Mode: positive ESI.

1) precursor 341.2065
81.0336=35
84.0806=16
85.0648=41 C5H9O+
86.0964=383 C5H12N+
95.0490=21
116.0705=999 C5H10NO2+
137.0596=34
151.0752=22
156.1018=38
166.0865=15
182.1535=17
198.1486=101 C11H20NO2+
224.1646=32
281.1186=15
295.1430=30
323.1315=29
323.1735=15
323.2431=17
Assignment: Ion C17H29N2O5+, likely [M+H]+ of C17H28N2O5; structure open. Class: Carboxylic acids and derivatives. RT = 229 s.
Chance of each structure for C17H28N2O5 [M+H]+: CCC(C)C(=O)C(=O)NC(C(=O)N1CCCC1C(=O)O)C(C)CC (in silico), p=0.08; CCC(C)C(NC(=O)C(=O)CC(C)C)C(=O)N1CCCC1C(=O)O (in silico), p=0.03; not listed, p=0.89

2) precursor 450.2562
81.0348=20
86.0977=23
95.0505=16
151.0757=32 C9H11O2+
154.0841=42 C6H13NNaO2+
178.0843=32 C8H13NNaO2+
206.0809=22
224.0891=215 C9H15NNaO4+
224.1270=25
242.1543=30
267.1674=26
291.1685=55
300.1694=32
314.1861=21
319.1625=21
337.1729=767 C15H26N2NaO5+
337.2096=84 C16H30N2NaO4+
450.2549=999 C21H37N3NaO6+ precursor
Assignment: Ion C21H37N3NaO6+, likely [M+Na]+ of C21H37N3O6; structure open. RT = 231 s

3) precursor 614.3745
86.0964=159 C5H12N+
132.1017=183 C6H14NO2+
143.1177=138 C7H15N2O+
171.1125=180 C8H15N2O2+
173.1282=128 C8H17N2O2+
183.1124=141 C9H15N2O2+
184.1329=246 C10H18NO2+
203.1387=166 C9H19N2O3+
267.1699=128 C14H23N2O3+
281.1850=108 C15H25N2O3+
285.1802=89 C14H25N2O4+
295.1644=999 C15H23N2O4+
313.1748=566 C15H25N2O5+
366.2384=105 C19H32N3O4+
384.2488=88 C19H34N3O5+
394.2331=767 C20H32N3O5+
412.2436=616 C20H34N3O6+
483.2797=179 C23H39N4O7+
Assignment: Ion C29H52N5O9+, likely [M+H]+ of C29H51N5O9; structure open. RT = 231 s

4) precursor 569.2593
86.0964=167 C5H12N+
120.0806=999 C8H10N+
127.0500=29
132.0804=84 C9H10N+
145.0608=39
150.0912=357 C9H12NO+
166.0861=509 C9H12NO2+
177.1019=191 C10H13N2O+
178.0860=234 C10H12NO2+
217.0968=77 C12H13N2O2+
219.1495=79 C13H19N2O+
223.1075=236 C11H15N2O3+
232.1326=137 C14H18NO2+
275.1380=37
301.1549=39
329.1490=434 C18H21N2O4+
358.1757=92 C19H24N3O4+
386.1710=133 C20H24N3O5+
Assignment: Ion C29H37N4O8+, likely [M+H]+ of C29H36N4O8; structure open. Class: Carboxylic acids and derivatives. RT = 231 s

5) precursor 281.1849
83.0603=29
97.0759=36
122.0962=80 C8H12N+
136.1116=21
138.0783=41
152.0943=15
166.1099=79
167.1177=999 C9H15N2O+
181.1330=38
195.1494=22
203.0810=84
207.1852=30
208.1573=14
209.1649=18
235.1803=90 C14H23N2O+
237.1957=381 C14H25N2O+
263.1750=70 C15H23N2O2+
281.1852=619 C15H25N2O3+ precursor
Assignment: The ion is C15H25N2O3+. RT = 230 s

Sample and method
Acquired on: Q Exactive
Sample metadata: method: C18 reverse phase, ESI positive, Q Exactive; material: coffee stain extract; run type: standard; extract: methanol-water (1:1)
Data set: phase2 1000 teeth
Keywords: Teeth, Stains
MassIVE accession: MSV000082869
